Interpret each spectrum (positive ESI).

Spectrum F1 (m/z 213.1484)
55.055 18 C4H7+
57.034 8 C3H5O+
57.070 10 C4H9+
67.055 56 C5H7+
69.070 29 C5H9+
71.050 10 C4H7O+
71.086 6 C5H11+
79.054 30 C6H7+
81.070 100 C6H9+
83.049 5 C5H7O+
83.086 28 C6H11+
85.065 8 C5H9O+
91.054 10 C7H7+
93.070 60 C7H9+
95.049 7 C6H7O+
95.086 40 C7H11+
97.065 20 C6H9O+
97.101 9 C7H13+
99.080 7 C6H11O+
107.086 52 C8H11+
109.065 8 C7H9O+
109.101 12 C8H13+
111.081 14 C7H11O+
117.070 10 C9H9+
121.065 6
121.101 33 C9H13+
123.117 6 C9H15+
125.096 6 C8H13O+
131.086 11 C10H11+
133.101 17 C10H13+
135.117 32 C10H15+
149.133 70 C11H17+
159.117 30 C12H15+
177.128 14 C12H17O+
177.164 9
195.138 29 C12H19O2+
ID: Ion formula C12H21O3+; adduct and structure open. Observed at 674 s.
Ranked candidates for C12H22O4 [M+H-H2O]+: 0.13 Dodecanedioic acid, O=C(O)CCCCCCCCCCC(=O)O; 0.87 something else

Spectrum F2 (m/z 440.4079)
57.070 6 C4H9+
62.061 22 C2H8NO+
67.055 2
70.066 2
81.070 4 C6H9+
83.086 3 C6H11+
84.081 3
85.065 9 C5H9O+
91.886 3
95.085 2
96.882 2
102.091 17 C5H12NO+
119.086 6 C9H11+
123.117 5 C9H15+
128.107 3
135.080 2
177.216 2
184.169 2
283.264 59 C18H35O2+
300.291 10 C18H38NO2+
316.229 2
340.322 79 C21H42NO2+
340.364 3
345.157 2
440.410 100 C27H54NO3+ precursor
ID: C27H54NO3+; most likely C27H53NO3 as [M+H]+. No structure assigned. Class: Fatty Acyls. Observed at 668 s.
Ranked candidates for C27H53NO3 [M+H]+: 0.20 CCCCCCCCCCCCCCCC(=O)OCCN1C(C)(C)CC(O)CC1(C)C (in silico); 0.80 something else

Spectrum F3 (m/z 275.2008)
55.055 6 C4H7+
67.055 8 C5H7+
69.070 7 C5H9+
79.055 7 C6H7+
81.070 12 C6H9+
83.086 4 C6H11+
91.054 20 C7H7+
93.070 10 C7H9+
95.086 10 C7H11+
105.070 32 C8H9+
107.086 10 C8H11+
109.065 3 C7H9O+
109.101 4 C8H13+
117.070 5 C9H9+
119.086 33 C9H11+
121.101 8 C9H13+
131.086 11 C10H11+
133.101 39 C10H13+
135.080 5 C9H11O+
135.117 3 C10H15+
143.085 2 C11H11+
145.101 13 C11H13+
147.117 28 C11H15+
149.096 4 C10H13O+
157.102 5 C12H13+
159.117 15 C12H15+
161.133 7 C12H17+
163.112 3 C11H15O+
169.101 3
171.117 3 C13H15+
173.133 9 C13H17+
183.117 4
197.133 3 C15H17+
239.180 4 C18H23+
257.190 8 C18H25O+
275.201 100 C18H27O2+ precursor
ID: Ion formula C18H27O2+; adduct and structure open. Class: Fatty Acyls. May be an in-source fragment. Observed at 665 s.

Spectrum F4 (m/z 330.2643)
55.055 23 C4H7+
67.055 83 C5H7+
69.070 41 C5H9+
79.055 34 C6H7+
81.070 100 C6H9+
83.049 22 C5H7O+
83.086 37 C6H11+
91.054 21 C7H7+
93.070 65 C7H9+
95.049 18 C6H7O+
95.086 55 C7H11+
97.101 22 C7H13+
99.081 17 C6H11O+
105.070 24 C8H9+
107.086 37 C8H11+
109.101 72 C8H13+
111.081 21 C7H11O+
119.086 31 C9H11+
121.065 23 C8H9O+
121.101 39 C9H13+
123.117 22 C9H15+
125.096 21 C8H13O+
133.101 28 C10H13+
135.117 31 C10H15+
137.096 17 C9H13O+
139.112 49 C9H15O+
147.117 28 C11H15+
149.133 27 C11H17+
155.107 61 C9H15O2+
161.133 23 C12H17+
173.118 65 C9H17O3+
193.123 18
195.138 24
211.133 19
277.217 99 C18H29O2+
295.227 48 C18H31O3+
ID: C18H36NO4+; most likely C18H32O4 as [M+NH4]+. No structure assigned. Observed at 673 s.

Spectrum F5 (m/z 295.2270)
55.018 11 C3H3O+
55.055 25 C4H7+
57.070 12 C4H9+
67.055 58 C5H7+
69.070 24 C5H9+
71.086 36 C5H11+
79.054 28 C6H7+
81.070 52 C6H9+
83.086 32 C6H11+
91.054 16 C7H7+
93.070 46 C7H9+
95.086 44 C7H11+
97.065 10 C6H9O+
97.101 41 C7H13+
99.081 28 C6H11O+
105.070 17 C8H9+
107.086 39 C8H11+
109.101 38 C8H13+
111.080 20 C7H11O+
119.086 25 C9H11+
121.101 33 C9H13+
125.096 44 C8H13O+
133.101 24 C10H13+
135.117 27 C10H15+
137.096 13 C9H13O+
139.112 12 C9H15O+
147.117 19 C11H15+
149.133 20 C11H17+
151.112 25 C10H15O+
161.133 18 C12H17+
163.112 13 C11H15O+
165.128 13 C11H17O+
189.112 19
259.206 15 C18H27O+
277.217 100 C18H29O2+
295.227 36 C18H31O3+ precursor
ID: Ion formula C18H31O3+; adduct and structure open. Observed at 675 s.

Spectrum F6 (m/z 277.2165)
55.055 14 C4H7+
57.070 6 C4H9+
67.055 24 C5H7+
69.070 16 C5H9+
79.054 39 C6H7+
81.070 32 C6H9+
83.086 12 C6H11+
91.054 13 C7H7+
93.070 77 C7H9+
95.049 6 C6H7O+
95.086 25 C7H11+
97.101 7 C7H13+
105.070 17 C8H9+
107.086 44 C8H11+
109.101 15 C8H13+
111.081 9 C7H11O+
119.086 16 C9H11+
121.101 36 C9H13+
123.117 6 C9H15+
131.086 8 C10H11+
133.101 20 C10H13+
135.117 47 C10H15+
145.101 6 C11H13+
147.117 18 C11H15+
149.133 26 C11H17+
151.112 5 C10H15O+
161.133 14 C12H17+
163.148 10 C12H19+
171.117 8
175.148 7 C13H19+
185.132 6
207.138 5 C13H19O2+
221.154 7 C14H21O2+
241.196 8 C18H25+
259.206 10 C18H27O+
277.217 100 C18H29O2+ precursor
ID: Ion formula C18H29O2+; adduct and structure open. Observed at 680 s.

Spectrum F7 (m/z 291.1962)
55.055 7 C4H7+
57.034 10 C3H5O+
67.055 13 C5H7+
71.086 7 C5H11+
79.054 14 C6H7+
81.070 21 C6H9+
85.065 12 C5H9O+
91.054 13 C7H7+
93.070 19 C7H9+
95.086 15 C7H11+
105.070 12 C8H9+
107.049 11 C7H7O+
107.086 11 C8H11+
109.065 19 C7H9O+
109.101 14 C8H13+
117.070 9 C9H9+
119.086 16 C9H11+
121.102 11 C9H13+
123.081 8 C8H11O+
131.086 18 C10H11+
133.102 13 C10H13+
135.081 24 C9H11O+
137.096 9 C9H13O+
145.101 14 C11H13+
147.081 11 C10H11O+
147.117 9 C11H15+
149.096 15 C10H13O+
157.101 12 C12H13+
161.096 12 C11H13O+
165.091 7 C10H13O2+
175.112 10 C12H15O+
193.123 46 C12H17O2+
245.191 11 C17H25O+
255.175 9 C18H23O+
273.185 80 C18H25O2+
291.196 100 C18H27O3+ precursor
ID: Ion formula C18H27O3+; adduct and structure open. Observed at 671 s.

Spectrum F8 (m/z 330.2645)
55.055 10 C4H7+
57.034 8 C3H5O+
67.055 52 C5H7+
69.070 14 C5H9+
71.086 9 C5H11+
79.054 14 C6H7+
81.070 47 C6H9+
83.086 16 C6H11+
91.054 10 C7H7+
93.070 26 C7H9+
95.086 22 C7H11+
97.101 10 C7H13+
105.070 10 C8H9+
107.086 15 C8H11+
109.101 77 C8H13+
111.081 9 C7H11O+
119.086 17 C9H11+
121.101 17 C9H13+
123.117 15 C9H15+
125.096 10 C8H13O+
133.101 11 C10H13+
135.117 11 C10H15+
137.096 12 C9H13O+
139.112 21 C9H15O+
147.117 12 C11H15+
149.133 13 C11H17+
151.112 8 C10H15O+
155.107 79 C9H15O2+
161.133 9 C12H17+
173.118 100 C9H17O3+
193.123 8
195.138 9
211.133 8
276.204 8
277.217 37 C18H29O2+
295.227 17 C18H31O3+
ID: Ion formula C18H36NO4+; adduct and structure open. Observed at 679 s.

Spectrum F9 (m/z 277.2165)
55.055 9 C4H7+
67.055 20 C5H7+
69.070 12 C5H9+
71.086 7 C5H11+
79.054 26 C6H7+
81.070 28 C6H9+
83.086 9 C6H11+
91.054 10 C7H7+
93.070 55 C7H9+
95.086 21 C7H11+
97.101 7 C7H13+
105.070 14 C8H9+
107.086 34 C8H11+
109.101 14 C8H13+
111.080 6 C7H11O+
119.086 13 C9H11+
121.101 29 C9H13+
125.096 9 C8H13O+
131.086 5 C10H11+
133.101 15 C10H13+
135.117 33 C10H15+
145.101 6 C11H13+
147.117 15 C11H15+
149.133 22 C11H17+
151.112 6 C10H15O+
161.133 12 C12H17+
163.112 5 C11H15O+
163.148 7 C12H19+
171.117 6
175.148 6 C13H19+
185.132 6
207.138 5 C13H19O2+
221.154 5 C14H21O2+
241.195 7 C18H25+
259.206 12 C18H27O+
277.217 100 C18H29O2+ precursor
ID: Ion formula C18H29O2+; adduct and structure open. Observed at 675 s.

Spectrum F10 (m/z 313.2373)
55.055 16 C4H7+
67.055 53 C5H7+
69.070 37 C5H9+
79.054 21 C6H7+
81.070 90 C6H9+
83.086 42 C6H11+
91.054 15 C7H7+
93.070 38 C7H9+
95.086 90 C7H11+
97.065 11 C6H9O+
97.101 39 C7H13+
99.081 18 C6H11O+
105.070 15 C8H9+
107.086 32 C8H11+
109.101 58 C8H13+
111.081 17 C7H11O+
111.117 13 C8H15+
119.086 20 C9H11+
121.101 100 C9H13+
123.117 29 C9H15+
125.096 14 C8H13O+
133.101 33 C10H13+
135.117 98 C10H15+
137.133 12 C10H17+
139.112 17 C9H15O+
147.117 31 C11H15+
149.133 16 C11H17+
151.112 9 C10H15O+
153.127 9 C10H17O+
161.133 25 C12H17+
175.148 13
217.195 52
235.206 57
253.216 34
277.217 23 C18H29O2+
295.227 70 C18H31O3+
ID: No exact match. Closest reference: FA 18:2;O ([M+H]+ 297.2424), shifted by +15.9949 (+O). So [M+H]+ of C18H32O4. Probably an extra oxygen (hydroxylated or oxidized form); the site is not known. The formula is firmer than the structure. Observed at 665 s.

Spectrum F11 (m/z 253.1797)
55.055 9 C4H7+
67.055 10 C5H7+
69.070 9 C5H9+
79.054 22 C6H7+
81.070 79 C6H9+
83.086 14 C6H11+
91.054 8 C7H7+
93.070 26 C7H9+
95.086 28 C7H11+
97.065 5 C6H9O+
97.101 6 C7H13+
105.070 9 C8H9+
107.086 43 C8H11+
109.065 94 C7H9O+
109.101 12 C8H13+
111.081 8 C7H11O+
119.086 40 C9H11+
121.101 26 C9H13+
123.081 10 C8H11O+
125.060 9 C7H9O2+
125.096 10 C8H13O+
131.085 4 C10H11+
133.101 24 C10H13+
135.081 7 C9H11O+
135.117 9 C10H15+
137.096 6 C9H13O+
147.117 8 C11H15+
157.101 8 C12H13+
161.133 5 C12H17+
175.148 13 C13H19+
179.143 6 C12H19O+
189.164 15 C14H21+
199.148 20 C15H19+
207.175 6 C14H23O+
217.159 11 C15H21O+
235.170 100 C15H23O2+
ID: Ion formula C15H25O3+; adduct and structure open. Observed at 667 s.

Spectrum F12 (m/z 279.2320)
55.055 7 C4H7+
57.070 7 C4H9+
67.055 50 C5H7+
69.070 13 C5H9+
71.086 15 C5H11+
79.055 9 C6H7+
81.070 76 C6H9+
83.049 6 C5H7O+
83.086 9 C6H11+
85.101 13 C6H13+
91.054 10 C7H7+
93.070 15 C7H9+
95.086 71 C7H11+
99.081 9 C6H11O+
105.070 6 C8H9+
107.086 16 C8H11+
109.101 40 C8H13+
113.096 12 C7H13O+
119.086 7 C9H11+
121.101 17 C9H13+
123.117 20 C9H15+
131.086 8 C10H11+
133.101 12 C10H13+
135.117 15 C10H15+
137.133 17 C10H17+
145.101 6 C11H13+
147.117 16 C11H15+
149.133 10 C11H17+
151.148 8 C11H19+
159.081 27
159.117 7
173.133 7
209.154 6 C13H21O2+
243.212 7 C18H27+
261.221 15 C18H29O+
279.232 100 C18H31O2+ precursor
ID: Ion formula C18H31O2+; adduct and structure open. Class: Fatty Acyls. Observed at 666 s.

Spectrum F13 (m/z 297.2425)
57.070 11 C4H9+
67.055 44 C5H7+
69.070 15 C5H9+
71.086 67 C5H11+
79.055 8 C6H7+
81.070 67 C6H9+
83.086 14 C6H11+
85.101 44 C6H13+
91.054 9 C7H7+
93.070 15 C7H9+
95.086 59 C7H11+
97.101 13 C7H13+
99.081 53 C6H11O+
105.070 9 C8H9+
107.086 18 C8H11+
109.101 30 C8H13+
113.096 41 C7H13O+
121.101 19 C9H13+
123.117 17 C9H15+
131.086 8 C10H11+
133.101 22 C10H13+
135.117 14 C10H15+
137.133 12 C10H17+
147.117 36 C11H15+
149.133 18 C11H17+
153.128 9 C10H17O+
163.112 8 C11H15O+
163.148 14 C12H19+
165.128 14 C11H17O+
167.143 9 C11H19O+
173.133 10
181.159 9 C12H21O+
243.211 16 C18H27+
261.222 22 C18H29O+
279.232 100 C18H31O2+
297.242 10 C18H33O3+ precursor
ID: Ion formula C18H33O3+; adduct and structure open. Observed at 670 s.

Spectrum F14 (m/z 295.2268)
55.056 19
57.071 11
67.056 54
69.071 23
71.087 17
79.055 25
81.071 50
83.087 26
91.054 12 C7H7+
93.070 42 C7H9+
95.086 45 C7H11+
97.101 36 C7H13+
99.081 14 C6H11O+
105.070 16 C8H9+
107.086 33 C8H11+
109.101 43 C8H13+
111.081 12 C7H11O+
119.086 21 C9H11+
121.101 38 C9H13+
123.117 12 C9H15+
125.096 35 C8H13O+
133.065 24 C9H9O+
133.101 20 C10H13+
135.117 36 C10H15+
137.096 21 C9H13O+
139.112 17 C9H15O+
147.117 20 C11H15+
149.133 16 C11H17+
151.112 18 C10H15O+
161.133 16 C12H17+
165.128 13 C11H17O+
189.112 16
249.222 10 C17H29O+
259.206 15 C18H27O+
277.216 100 C18H29O2+
295.227 51 C18H31O3+ precursor
ID: Ion formula C18H31O3+; adduct and structure open. Observed at 670 s.

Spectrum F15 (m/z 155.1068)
55.055 11 C4H7+
57.034 3
59.050 5 C3H7O+
67.055 100 C5H7+
71.050 12 C4H7O+
81.070 17 C6H9+
83.086 6 C6H11+
85.065 2
91.054 5 C7H7+
93.070 2
95.086 5 C7H11+
107.086 2
109.101 38 C8H13+
111.081 4
113.964 5
137.096 2
ID: Ion formula C9H15O2+; adduct and structure open. Observed at 678 s.

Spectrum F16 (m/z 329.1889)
55.055 18 C4H7+
67.055 49 C5H7+
69.070 18 C5H9+
71.086 62 C5H11+
79.054 18 C6H7+
81.070 38 C6H9+
83.086 18 C6H11+
91.054 24 C7H7+
93.070 26 C7H9+
95.049 17 C6H7O+
95.086 33 C7H11+
97.101 12 C7H13+
99.081 39 C6H11O+
105.070 22 C8H9+
107.086 25 C8H11+
109.101 77 C8H13+
117.070 10
119.086 28 C9H11+
121.101 19 C9H13+
125.097 10 C8H13O+
131.086 18 C10H11+
133.101 22 C10H13+
135.117 13 C10H15+
145.101 18 C11H13+
147.117 24 C11H15+
151.112 78 C10H15O+
155.107 14
159.117 23 C12H15+
173.117 17
173.133 12
177.128 16
185.073 21 C10H14ClO+
257.190 14
275.201 100
293.211 53
311.178 32 C18H28ClO2+
ID: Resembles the [M+H]+ spectrum of FA 18:3;O (m/z 295.2268); the precursor differs by +Cl -H. That gives C18H29ClO3 ([M+H]+). The link is tentative. Observed at 679 s.

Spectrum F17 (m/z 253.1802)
55.055 13 C4H7+
57.070 21 C4H9+
67.055 21 C5H7+
69.070 18 C5H9+
79.055 15 C6H7+
81.070 50 C6H9+
83.049 37 C5H7O+
83.086 15 C6H11+
91.055 10 C7H7+
93.070 29 C7H9+
95.086 36 C7H11+
97.102 12 C7H13+
105.070 9 C8H9+
107.086 32 C8H11+
109.065 25 C7H9O+
109.101 28 C8H13+
111.080 26 C7H11O+
119.085 23 C9H11+
121.101 25 C9H13+
123.081 16 C8H11O+
123.117 9 C9H15+
125.060 100 C7H9O2+
127.112 7 C8H15O+
133.101 24 C10H13+
135.117 14 C10H15+
137.097 15 C9H13O+
147.118 9 C11H15+
161.133 7 C12H17+
175.149 8 C13H19+
199.149 11 C15H19+
207.175 9 C14H23O+
217.196 10
225.187 9
235.170 54 C15H23O2+
235.207 8
253.181 8 C15H25O3+ precursor
ID: Ion formula C15H25O3+; adduct and structure open. Observed at 674 s.

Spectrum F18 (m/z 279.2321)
55.055 6 C4H7+
67.055 53 C5H7+
69.070 16 C5H9+
71.086 7 C5H11+
79.054 10 C6H7+
81.070 84 C6H9+
83.086 9 C6H11+
85.101 5 C6H13+
91.054 5 C7H7+
93.070 15 C7H9+
95.086 73 C7H11+
97.065 5 C6H9O+
97.101 6 C7H13+
99.080 6 C6H11O+
105.070 5 C8H9+
107.086 14 C8H11+
109.101 35 C8H13+
119.086 5 C9H11+
121.101 16 C9H13+
123.117 21 C9H15+
131.086 8 C10H11+
133.101 8 C10H13+
135.117 15 C10H15+
137.133 18 C10H17+
145.101 5 C11H13+
147.117 9 C11H15+
149.133 9 C11H17+
151.148 6 C11H19+
159.117 5
161.133 5 C12H17+
163.148 5 C12H19+
173.133 10
209.154 6 C13H21O2+
243.211 7 C18H27+
261.222 16 C18H29O+
279.232 100 C18H31O2+ precursor
ID: Ion formula C18H31O2+; adduct and structure open. Class: Fatty Acyls. Observed at 671 s.

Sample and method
Source given for the study: 818|Bacteroides thetaiotaomicron
Instrument: Q Exactive
Sample: extract: C18 SPE, methanol-water (1:1); method: C18 reverse phase, positive mode, Q Exactive; time: 0 h; medium: PSB; treatment: Pickles extract
Study: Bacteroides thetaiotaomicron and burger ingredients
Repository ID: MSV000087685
